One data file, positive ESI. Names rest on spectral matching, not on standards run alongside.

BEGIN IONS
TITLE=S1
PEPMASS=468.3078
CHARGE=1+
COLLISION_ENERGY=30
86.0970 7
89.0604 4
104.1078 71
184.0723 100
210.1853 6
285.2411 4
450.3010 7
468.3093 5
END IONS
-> LPC 14:0, C22H47NO7P, [M]+ (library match). Branching and the place of the chain on the backbone are not determined. It comes off at 16.6 min.
Peaks: 86.0970 = C5H12N+; 104.1078 = C5H14NO+; 450.3010 = C22H45NO6P+ loss of H2O; 468.3093 = C22H47NO7P+ (precursor)

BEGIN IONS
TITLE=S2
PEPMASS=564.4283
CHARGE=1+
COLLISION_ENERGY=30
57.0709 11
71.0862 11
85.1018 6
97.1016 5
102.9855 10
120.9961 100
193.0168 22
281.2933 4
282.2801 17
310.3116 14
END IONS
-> C30H62NO6S+; most likely C30H58O6S as [M+NH4]+. No structure assigned. It comes off at 16.6 min.
Ranked candidates for C30H58O6S [M+NH4]+: Propanoic acid, 3,3'-sulfonylbis-, didodecyl ester, CCCCCCCCCCCCOC(=O)CCS(=O)(=O)CCC(=O)OCCCCCCCCCCCC: 0.15; CCCCCCCCCCC(C)OC(=O)CCS(=O)(=O)CCC(=O)OC(C)CCCCCCCCCC (in silico): 0.03; not listed: 0.82
Peaks: 57.0709 = C4H9+; 71.0862 = C5H11+; 85.1018 = C6H13+; 97.1016 = C7H13+; 102.9855 = C3H3O2S+; 120.9961 = C3H5O3S+; 193.0168 = C6H9O5S+; 282.2801 = C18H36NO+; 310.3116 = C20H40NO+

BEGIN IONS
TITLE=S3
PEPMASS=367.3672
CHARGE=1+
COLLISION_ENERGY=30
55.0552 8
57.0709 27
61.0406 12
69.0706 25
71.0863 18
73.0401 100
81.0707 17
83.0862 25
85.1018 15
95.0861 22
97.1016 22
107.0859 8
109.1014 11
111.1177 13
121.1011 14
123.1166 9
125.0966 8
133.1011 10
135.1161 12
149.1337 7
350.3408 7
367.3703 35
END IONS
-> Ion formula probably C23H47N2O+. It comes off at 16.8 min.
Ranked candidates for C23H46N2O [M+H]+: [(Z)-docos-13-enyl]urea, CCCCCCCCC=CCCCCCCCCCCCCNC(N)=O: 0.47; not listed: 0.53
Peaks: 55.0552 = C4H7+; 57.0709 = C4H9+; 69.0706 = C5H9+; 71.0863 = C5H11+; 73.0401 = C2H5N2O+; 81.0707 = C6H9+; 83.0862 = C6H11+; 85.1018 = C6H13+; 95.0861 = C7H11+; 97.1016 = C7H13+; 107.0859 = C8H11+; 109.1014 = C8H13+; 111.1177 = C8H15+; 121.1011 = C9H13+; 123.1166 = C9H15+; 125.0966 = C8H13O+; 133.1011 = C10H13+; 149.1337 = C11H17+; 367.3703 = C23H47N2O+ (precursor)

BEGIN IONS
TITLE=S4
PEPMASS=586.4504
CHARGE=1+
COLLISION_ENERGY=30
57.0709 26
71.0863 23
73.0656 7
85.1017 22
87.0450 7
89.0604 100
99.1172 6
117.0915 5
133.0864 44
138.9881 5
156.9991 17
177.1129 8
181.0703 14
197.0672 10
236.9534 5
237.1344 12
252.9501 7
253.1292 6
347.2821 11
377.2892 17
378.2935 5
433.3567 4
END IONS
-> C29H64NO10+; most likely C29H60O10 as [M+NH4]+. No structure assigned. Class: Organooxygen compounds. It comes off at 17.1 min.
Ranked candidates for C29H60O10 [M+NH4]+: CCCCCCCCCCCOCCOCCOCCOCCOCCOCCOCCOCCOCCO: 0.52; not listed: 0.48
Peaks: 57.0709 = C4H9+; 71.0863 = C5H11+; 73.0656 = C4H9O+; 85.1017 = C6H13+; 87.0450 = C4H7O2+; 89.0604 = C4H9O2+; 99.1172 = C7H15+; 117.0915 = C6H13O2+; 133.0864 = C6H13O3+; 138.9881 = C2H3O7+; 156.9991 = C2H5O8+; 177.1129 = C8H17O4+; 197.0672 = C6H13O7+; 237.1344 = C10H21O6+; 253.1292 = C10H21O7+

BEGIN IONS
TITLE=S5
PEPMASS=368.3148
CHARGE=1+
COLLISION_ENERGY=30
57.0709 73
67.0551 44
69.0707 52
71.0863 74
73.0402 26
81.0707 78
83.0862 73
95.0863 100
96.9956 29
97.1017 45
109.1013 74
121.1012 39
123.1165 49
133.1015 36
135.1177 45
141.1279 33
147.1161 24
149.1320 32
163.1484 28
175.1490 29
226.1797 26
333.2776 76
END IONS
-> Ion formula C22H42NO3+; adduct and structure open. It comes off at 17.1 min.
Peaks: 57.0709 = C4H9+; 67.0551 = C5H7+; 69.0707 = C5H9+; 71.0863 = C5H11+; 81.0707 = C6H9+; 83.0862 = C6H11+; 95.0863 = C7H11+; 97.1017 = C7H13+; 109.1013 = C8H13+; 121.1012 = C9H13+; 123.1165 = C9H15+; 133.1015 = C10H13+; 135.1177 = C10H15+; 141.1279 = C9H17O+; 163.1484 = C12H19+; 175.1490 = C13H19+ loss of C9H23NO3

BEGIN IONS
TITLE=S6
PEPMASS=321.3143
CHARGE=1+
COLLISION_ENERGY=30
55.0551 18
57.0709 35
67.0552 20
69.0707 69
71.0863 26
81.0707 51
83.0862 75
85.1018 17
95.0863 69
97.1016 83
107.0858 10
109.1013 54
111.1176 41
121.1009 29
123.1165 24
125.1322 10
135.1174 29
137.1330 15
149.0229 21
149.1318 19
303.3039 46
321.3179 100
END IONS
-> Ion formula C22H41O+; adduct and structure open. Possibly formed in the source. It comes off at 17.1 min.
Peaks: 55.0551 = C4H7+; 57.0709 = C4H9+; 67.0552 = C5H7+; 69.0707 = C5H9+; 71.0863 = C5H11+; 81.0707 = C6H9+; 83.0862 = C6H11+; 85.1018 = C6H13+; 95.0863 = C7H11+; 97.1016 = C7H13+; 107.0858 = C8H11+; 109.1013 = C8H13+; 111.1176 = C8H15+; 121.1009 = C9H13+; 123.1165 = C9H15+ loss of C13H26O; 125.1322 = C9H17+ loss of C13H24O; 135.1174 = C10H15+ loss of C12H26O; 137.1330 = C10H17+ loss of C12H24O; 321.3179 = C22H41O+ (precursor)

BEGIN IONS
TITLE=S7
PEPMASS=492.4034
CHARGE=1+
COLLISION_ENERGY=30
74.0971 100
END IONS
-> Ion formula probably C30H54NO4+. It comes off at 17.3 min.

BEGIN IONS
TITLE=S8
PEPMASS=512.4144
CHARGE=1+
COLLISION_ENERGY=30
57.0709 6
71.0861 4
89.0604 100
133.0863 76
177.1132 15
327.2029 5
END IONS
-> C26H58NO8+; most likely C26H54O8 as [M+NH4]+. No structure assigned. Class: Organooxygen compounds. It comes off at 17.3 min.
Ranked candidates for C26H54O8 [M+NH4]+: Dodecylheptaglycol, CCCCCCCCCCCCOCCOCCOCCOCCOCCOCCOCCO: 0.30; CCCCCCCCCCC(C)OCCOCCOCCOCCOCCOCCOCCO (in silico): 0.05; not listed: 0.65
Peaks: 57.0709 = C4H9+; 71.0861 = C5H11+; 89.0604 = C4H9O2+; 133.0863 = C6H13O3+; 177.1132 = C8H17O4+; 327.2029 = C14H31O8+ loss of C12H27N

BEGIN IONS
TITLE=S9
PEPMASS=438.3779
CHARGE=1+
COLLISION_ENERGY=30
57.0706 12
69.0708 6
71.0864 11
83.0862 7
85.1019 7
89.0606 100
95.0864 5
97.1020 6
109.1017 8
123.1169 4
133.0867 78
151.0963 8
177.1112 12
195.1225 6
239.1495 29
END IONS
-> C23H52NO6+; most likely C23H48O6 as [M+NH4]+. No structure assigned. It comes off at 17.7 min.
Ranked candidates for C23H48O6 [M+NH4]+: 2-[2-[2-[2-(2-tridecoxyethoxy)ethoxy]ethoxy]ethoxy]ethanol, CCCCCCCCCCCCCOCCOCCOCCOCCOCCO: 0.22; CCCCCCCCCCCC(C)OCCOCCOCCOCCOCCO (in silico): 0.05; not listed: 0.73
Peaks: 57.0706 = C4H9+; 69.0708 = C5H9+; 71.0864 = C5H11+; 83.0862 = C6H11+; 85.1019 = C6H13+; 95.0864 = C7H11+; 97.1020 = C7H13+; 109.1017 = C8H13+; 123.1169 = C9H15+; 151.0963 = C6H15O4+; 195.1225 = C8H19O5+; 239.1495 = C10H23O6+ loss of C13H29N

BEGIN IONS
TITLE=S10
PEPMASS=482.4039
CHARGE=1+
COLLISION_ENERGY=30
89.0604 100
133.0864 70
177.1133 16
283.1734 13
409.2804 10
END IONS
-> C25H56NO7+; most likely C25H52O7 as [M+NH4]+. No structure assigned. It comes off at 17.7 min.
Ranked candidates for C25H52O7 [M+NH4]+: CCCCCCCCCCCCCOCCOCCOCCOCCOCCOCCO: 0.30; CC(C)CCCCCCCCCCOCCOCCOCCOCCOCCOCCO: 0.09; not listed: 0.61

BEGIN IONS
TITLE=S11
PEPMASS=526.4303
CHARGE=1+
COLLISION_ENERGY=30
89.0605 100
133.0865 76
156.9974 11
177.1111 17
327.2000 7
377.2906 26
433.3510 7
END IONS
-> C27H60NO8+; most likely C27H56O8 as [M+NH4]+. No structure assigned. It comes off at 17.7 min.
Ranked candidates for C27H56O8 [M+NH4]+: CCCCCCCCCCCCCOCCOCCOCCOCCOCCOCCOCCO: 0.19; CCCCCCCCCCCC(C)OCCOCCOCCOCCOCCOCCOCCO (in silico): 0.10; not listed: 0.71

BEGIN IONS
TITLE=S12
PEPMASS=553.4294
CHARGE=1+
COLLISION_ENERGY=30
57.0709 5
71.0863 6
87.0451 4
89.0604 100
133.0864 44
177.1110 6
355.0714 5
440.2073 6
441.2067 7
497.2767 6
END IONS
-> C29H61O9+; most likely C29H60O9 as [M+H]+. No structure assigned. It comes off at 17.7 min.
Ranked candidates for C29H60O9 [M+H]+: CCCCCCCCCCCCCOCCOCCOCCOCCOCCOCCOCCOCCO: 0.27; CCCCCCC(C)CCCCCOCCOCCOCCOCCOCCOCCOCCOCCO (in silico): 0.03; not listed: 0.70
Peaks: 57.0709 = C4H9+; 71.0863 = C5H11+; 87.0451 = C4H7O2+; 89.0604 = C4H9O2+; 133.0864 = C6H13O3+

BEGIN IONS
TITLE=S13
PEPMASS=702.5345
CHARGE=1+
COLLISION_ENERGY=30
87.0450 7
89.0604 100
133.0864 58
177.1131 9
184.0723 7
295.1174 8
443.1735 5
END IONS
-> C35H76NO12+; most likely C35H72O12 as [M+NH4]+. No structure assigned. Class: Organooxygen compounds. It comes off at 17.7 min.
Ranked candidates for C35H72O12 [M+NH4]+: CCCCCCCCCCCCCOCCOCCOCCOCCOCCOCCOCCOCCOCCOCCOCCO: 0.30; CC(C)CCCCCCCCCCOCCOCCOCCOCCOCCOCCOCCOCCOCCOCCOCCO: 0.08; not listed: 0.62
Peaks: 87.0450 = C4H7O2+; 89.0604 = C4H9O2+; 133.0864 = C6H13O3+; 177.1131 = C8H17O4+

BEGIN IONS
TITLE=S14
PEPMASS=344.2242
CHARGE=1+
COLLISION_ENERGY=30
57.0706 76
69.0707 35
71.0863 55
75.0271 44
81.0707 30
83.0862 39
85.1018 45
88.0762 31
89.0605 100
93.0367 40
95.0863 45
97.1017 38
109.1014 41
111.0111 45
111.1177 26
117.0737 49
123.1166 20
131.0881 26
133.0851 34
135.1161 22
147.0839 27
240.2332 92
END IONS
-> Ion formula C18H34NO3S+; adduct and structure open. It comes off at 17.9 min.
Peaks: 57.0706 = C4H9+; 69.0707 = C5H9+; 71.0863 = C5H11+; 75.0271 = C3H7S+; 81.0707 = C6H9+; 83.0862 = C6H11+; 85.1018 = C6H13+; 88.0762 = C4H10NO+; 93.0367 = C3H9OS+; 95.0863 = C7H11+; 97.1017 = C7H13+; 109.1014 = C8H13+; 111.0111 = C2H7O3S+; 111.1177 = C8H15+; 117.0737 = C6H13S+; 123.1166 = C9H15+; 147.0839 = C7H15OS+ loss of C11H19NO2; 240.2332 = C15H30NO+ loss of C3H4O2S

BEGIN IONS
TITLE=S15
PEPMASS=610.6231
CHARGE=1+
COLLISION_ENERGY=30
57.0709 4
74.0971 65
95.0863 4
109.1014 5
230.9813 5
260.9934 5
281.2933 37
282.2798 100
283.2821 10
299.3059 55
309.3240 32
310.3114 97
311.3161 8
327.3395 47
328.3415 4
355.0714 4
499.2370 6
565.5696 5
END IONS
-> Ion formula C38H80N3O2+; adduct and structure open. This ion alone may not settle the call. It comes off at 18.0 min.
Peaks: 57.0709 = C4H9+; 74.0971 = C4H12N+; 95.0863 = C7H11+; 109.1014 = C8H13+; 282.2798 = C18H36NO+; 299.3059 = C18H39N2O+; 310.3114 = C20H40NO+; 565.5696 = C36H73N2O2+ loss of C2H7N

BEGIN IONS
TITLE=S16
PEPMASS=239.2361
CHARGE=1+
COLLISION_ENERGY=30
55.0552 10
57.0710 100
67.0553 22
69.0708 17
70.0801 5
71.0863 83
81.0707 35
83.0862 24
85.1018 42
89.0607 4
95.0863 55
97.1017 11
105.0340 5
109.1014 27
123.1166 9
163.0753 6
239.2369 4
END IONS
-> Ion formula C16H31O+; adduct and structure open. It comes off at 18.1 min.
Peaks: 55.0552 = C4H7+ loss of C12H24O; 57.0710 = C4H9+ loss of C12H22O; 67.0553 = C5H7+ loss of C11H24O; 69.0708 = C5H9+ loss of C11H22O; 71.0863 = C5H11+ loss of C11H20O; 81.0707 = C6H9+ loss of C10H22O; 83.0862 = C6H11+ loss of C10H20O; 85.1018 = C6H13+ loss of C10H18O; 95.0863 = C7H11+ loss of C9H20O; 97.1017 = C7H13+ loss of C9H18O; 109.1014 = C8H13+ loss of C8H18O; 123.1166 = C9H15+ loss of C7H16O; 239.2369 = C16H31O+ (precursor)

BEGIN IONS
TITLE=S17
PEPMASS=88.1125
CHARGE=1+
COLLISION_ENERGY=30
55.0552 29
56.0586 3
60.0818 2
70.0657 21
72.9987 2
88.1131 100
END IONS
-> Unknown. It comes off at 18.4 min.

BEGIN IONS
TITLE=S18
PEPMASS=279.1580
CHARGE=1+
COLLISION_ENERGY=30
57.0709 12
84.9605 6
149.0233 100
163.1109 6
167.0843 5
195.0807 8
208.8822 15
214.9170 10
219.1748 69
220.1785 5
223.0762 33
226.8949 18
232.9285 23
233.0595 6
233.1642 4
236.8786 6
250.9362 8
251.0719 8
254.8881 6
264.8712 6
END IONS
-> Ion formula C16H23O4+; adduct and structure open. Class: Benzene and substituted derivatives. It comes off at 18.8 min.
Ranked candidates for C16H22O4 [M+H]+: Dibutyl phthalate, CCCCOC(=O)c1ccccc1C(=O)OCCCC: 0.29; Diisobutyl phthalate, CC(C)COC(=O)c1ccccc1C(=O)OCC(C)C: 0.07; Octyl hydrogen phthalate, CCCCCCCCOC(=O)c1ccccc1C(=O)O: 0.05; not listed: 0.59
Peaks: 57.0709 = C4H9+; 149.0233 = C8H5O3+ loss of C8H18O; 195.0807 = C14H11O+ loss of C2H12O3

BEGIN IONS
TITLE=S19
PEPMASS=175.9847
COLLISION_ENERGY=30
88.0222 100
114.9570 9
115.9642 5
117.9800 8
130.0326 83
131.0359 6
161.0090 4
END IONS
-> Unknown. It comes off at 22.2 min.

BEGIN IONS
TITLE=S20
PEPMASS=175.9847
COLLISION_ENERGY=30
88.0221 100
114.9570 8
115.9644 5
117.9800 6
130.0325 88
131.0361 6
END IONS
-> No confident match or formula. It comes off at 25.1 min.

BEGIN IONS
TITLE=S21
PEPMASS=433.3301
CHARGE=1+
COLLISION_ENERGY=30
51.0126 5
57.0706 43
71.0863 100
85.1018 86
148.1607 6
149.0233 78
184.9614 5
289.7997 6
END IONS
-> Ion formula C27H45O4+; adduct and structure open. It comes off at 27.0 min.
Peaks: 57.0706 = C4H9+; 71.0863 = C5H11+; 85.1018 = C6H13+; 149.0233 = C8H5O3+

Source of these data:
Source: Homo sapiens
Mass spectrometer: Agilent 6545 QTOF
Material: breast cancer cells
Extract: 80% methanol
Genotype: control (empty vector)
Strain: MDA-MB-231
Run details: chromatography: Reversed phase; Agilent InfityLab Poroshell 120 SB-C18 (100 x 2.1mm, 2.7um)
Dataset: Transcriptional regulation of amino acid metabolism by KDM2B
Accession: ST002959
